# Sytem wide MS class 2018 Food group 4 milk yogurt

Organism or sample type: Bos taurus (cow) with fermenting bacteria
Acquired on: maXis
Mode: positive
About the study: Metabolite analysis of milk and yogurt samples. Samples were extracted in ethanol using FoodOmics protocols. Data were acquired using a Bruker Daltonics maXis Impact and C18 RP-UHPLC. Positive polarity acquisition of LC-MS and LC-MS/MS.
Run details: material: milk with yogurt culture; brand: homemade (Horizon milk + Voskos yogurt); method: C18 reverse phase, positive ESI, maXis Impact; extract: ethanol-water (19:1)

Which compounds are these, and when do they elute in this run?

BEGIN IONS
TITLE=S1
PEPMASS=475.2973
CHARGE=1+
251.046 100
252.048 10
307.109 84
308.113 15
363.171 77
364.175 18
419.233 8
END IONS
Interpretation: Likely formula C28H43O4P ([M+H]+, ion C28H44O4P+). Estimated probability 0.90. tR 8.2 min.
Peaks: m/z 251.046 C12H12O4P+; m/z 307.109 C16H20O4P+; m/z 363.171 C20H28O4P+
Chance of each structure for C28H43O4P [M+H]+: bis(2,4-ditert-butylphenyl) hydrogen phosphate, CC(C)(C)c1ccc(OP(=O)(O)Oc2ccc(C(C)(C)C)cc2C(C)(C)C)c(C(C)(C)C)c1: 0.30; bis(2,6-ditert-butylphenyl) hydrogen phosphate, CC(C)(C)c1cccc(C(C)(C)C)c1OP(=O)(O)Oc1c(C(C)(C)C)cccc1C(C)(C)C: 0.07; CC(C)(C)CC(C)(C)c1ccc(OP(=O)(O)Oc2ccc(C(C)(C)CC(C)(C)C)cc2)cc1: 0.04; bis(3,5-ditert-butylphenyl) hydrogen phosphate, CC(C)(C)c1cc(OP(=O)(O)Oc2cc(C(C)(C)C)cc(C(C)(C)C)c2)cc(C(C)(C)C)c1: 0.03; other: 0.56

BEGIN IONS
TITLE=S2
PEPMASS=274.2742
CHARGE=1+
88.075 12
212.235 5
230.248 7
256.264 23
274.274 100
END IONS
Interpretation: Likely formula C16H35NO2 ([M+H]+, ion C16H36NO2+). Estimated probability 0.96. tR 5.8 min.
Peaks: m/z 88.075 C4H10NO+; m/z 230.248 C14H32NO+; m/z 256.264 C16H34NO+; m/z 274.274 C16H36NO2+ precursor
Chance of each structure for C16H35NO2 [M+H]+: Lauryldiethanolamine, CCCCCCCCCCCCN(CCO)CCO: 0.38; other: 0.62

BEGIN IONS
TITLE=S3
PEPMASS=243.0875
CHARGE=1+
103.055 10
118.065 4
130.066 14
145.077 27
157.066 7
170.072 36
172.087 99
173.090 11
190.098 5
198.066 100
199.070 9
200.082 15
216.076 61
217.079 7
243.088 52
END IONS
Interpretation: Level 2: lumichrome | C12H10N4O2 | [M+H]+ | Cc1cc2nc3[nH]c(=O)[nH]c(=O)c3nc2cc1C. tR 4.0 min.
Peaks: m/z 103.055 C8H7+; m/z 118.065 C8H8N+; m/z 130.066 C9H8N+; m/z 145.077 C9H9N2+; m/z 170.072 C10H8N3+; m/z 172.087 C10H10N3+; m/z 198.066 C11H8N3O+; m/z 200.082 C11H10N3O+; m/z 243.088 C12H11N4O2+ precursor

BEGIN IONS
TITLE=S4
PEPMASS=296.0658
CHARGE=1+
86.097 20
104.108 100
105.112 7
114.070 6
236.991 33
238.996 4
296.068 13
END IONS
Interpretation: Glycero-3-phosphocholine, C[N+](C)(C)CCOP(=O)([O-])OCC(O)CO; C8H20NO6P, [M+K]+. No standard was run. Estimated probability 0.95. tR 0.2 min.
Peaks: m/z 86.097 C5H12N+; m/z 104.108 C5H14NO+ choline; m/z 296.068 C8H20KNO6P+ precursor
Chance of each structure for C8H20NO6P [M+K]+: Glycero-3-phosphocholine, C[N+](C)(C)CCOP(=O)([O-])OCC(O)CO: 0.95; other: 0.05

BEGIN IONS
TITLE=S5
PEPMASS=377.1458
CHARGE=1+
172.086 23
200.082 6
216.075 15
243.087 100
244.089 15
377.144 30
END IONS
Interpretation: C17H20N4O6, seen as [M+H]+. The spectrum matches Riboflavin, Cc1cc2nc3c(=O)[nH]c(=O)nc-3n(CC(O)C(O)C(O)CO)c2cc1C (MSI level 2). tR 3.2 min.
Peaks: m/z 200.082 C11H10N3O+; m/z 216.075 C8H12N2O5+•; m/z 243.087 C11H15O6+; m/z 377.144 C17H21N4O6+ precursor

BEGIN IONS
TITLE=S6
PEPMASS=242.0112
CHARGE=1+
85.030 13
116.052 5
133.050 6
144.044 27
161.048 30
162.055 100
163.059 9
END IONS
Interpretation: Likely formula C9H7NO5S ([M+H]+, ion C9H8NO5S+). Estimated probability 0.98. tR 1.6 min.
Peaks: m/z 144.044 C9H6NO+; m/z 161.048 C9H7NO2+•; m/z 162.055 C9H8NO2+
Chance of each structure for C9H7NO5S [M+H]+: (2-oxo-1H-quinolin-8-yl) hydrogen sulfate, O=c1ccc2cccc(OS(=O)(=O)O)c2[nH]1: 0.24; (8-hydroxyquinolin-5-yl) hydrogen sulfate, O=S(=O)(O)Oc1ccc(O)c2ncccc12: 0.10; 2,8-Quinolinediol 2-sulfate, O=S(=O)(O)Oc1ccc2cccc(O)c2n1: 0.03; other: 0.63

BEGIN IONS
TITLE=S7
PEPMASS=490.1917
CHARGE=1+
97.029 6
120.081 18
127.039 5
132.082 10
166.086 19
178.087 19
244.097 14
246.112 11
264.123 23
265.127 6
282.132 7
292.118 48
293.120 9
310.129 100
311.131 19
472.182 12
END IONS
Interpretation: Likely formula C21H31NO12 ([M+H]+, ion C21H32NO12+). Estimated probability 0.99. tR 0.5 min.
Peaks: m/z 97.029 C5H5O2+; m/z 120.081 C8H10N+; m/z 127.039 C6H7O3+; m/z 132.082 C9H10N+; m/z 166.086 C9H12NO2+; m/z 178.087 C10H12NO2+; m/z 244.097 C14H14NO3+; m/z 246.112 C14H16NO3+; m/z 264.123 C14H18NO4+; m/z 292.118 C15H18NO5+; m/z 310.129 C15H20NO6+; m/z 472.182 C21H30NO11+
Chance of each structure for C21H31NO12 [M+H]+: O=C(O)C(Cc1ccccc1)NCC1(O)OCC(O)C(OC2OC(CO)C(O)C(O)C2O)C1O: 0.24; O=C(O)C(Cc1ccccc1)NCC1(O)OC(CO)C(OC2OC(CO)C(O)C(O)C2O)C1O (in silico): 0.06; other: 0.70

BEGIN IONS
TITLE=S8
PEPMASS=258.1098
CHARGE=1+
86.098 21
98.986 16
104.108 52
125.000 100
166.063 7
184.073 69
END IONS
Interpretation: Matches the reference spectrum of Glycero-3-phosphocholine. Formula C8H20NO6P, ion [M+H]+, structure C[N+](C)(C)CCOP(=O)([O-])OCC(O)CO. Could also be LPE O-3:0 (CCCOCC(O)COP(=O)(O)OCCN). tR 0.3 min.
Peaks: m/z 104.108 C5H14NO+; m/z 125.000 C2H6O4P+; m/z 166.063 C5H13NO3P+; m/z 184.073 C5H15NO4P+

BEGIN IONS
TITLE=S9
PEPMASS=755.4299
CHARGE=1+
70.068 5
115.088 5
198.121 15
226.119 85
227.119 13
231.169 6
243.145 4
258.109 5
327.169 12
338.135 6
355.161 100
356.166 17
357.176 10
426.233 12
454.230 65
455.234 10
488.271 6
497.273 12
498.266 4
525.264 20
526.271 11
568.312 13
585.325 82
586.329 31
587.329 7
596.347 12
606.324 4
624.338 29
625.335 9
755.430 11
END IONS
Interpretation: Likely formula C34H58N8O11 ([M+H]+, ion C34H59N8O11+). Estimated probability 0.90. tR 4.0 min.
Peaks: m/z 226.119 C10H16N3O3+; m/z 227.119 C14H15N2O+; m/z 243.145 C10H19N4O3+; m/z 258.109 C10H16N3O5+; m/z 327.169 C15H19N8O+; m/z 498.266 C20H40N3O11+; m/z 525.264 C18H37N8O10+; m/z 606.324 C28H44N7O8+; m/z 755.430 C34H59N8O11+ precursor

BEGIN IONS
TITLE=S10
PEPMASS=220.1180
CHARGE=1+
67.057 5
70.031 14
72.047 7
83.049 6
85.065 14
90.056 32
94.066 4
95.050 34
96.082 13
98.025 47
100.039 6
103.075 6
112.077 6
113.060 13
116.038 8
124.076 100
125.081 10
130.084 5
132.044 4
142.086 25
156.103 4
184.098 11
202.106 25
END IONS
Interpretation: pantothenic acid, CC(C)(CO)C(O)C(=O)NCCC(=O)O; C9H17NO5, [M+H]+. No standard was run. Estimated probability 0.94. tR 0.5 min.
Peaks: m/z 83.049 C5H7O+; m/z 85.065 C5H9O+; m/z 90.056 C3H8NO2+; m/z 94.066 C6H8N+; m/z 96.082 C6H10N+; m/z 100.039 C4H6NO2+; m/z 103.075 C5H11O2+ (piece *C(O)C(C)(C)CO); m/z 112.077 C6H10NO+; m/z 113.060 C6H9O2+; m/z 124.076 C7H10NO+; m/z 132.044 C8H6NO+; m/z 142.086 C7H12NO2+; m/z 156.103 C8H14NO2+; m/z 184.098 C9H14NO3+
Chance of each structure for C9H17NO5 [M+H]+: pantothenic acid, CC(C)(CO)C(O)C(=O)NCCC(=O)O: 0.94; other: 0.06
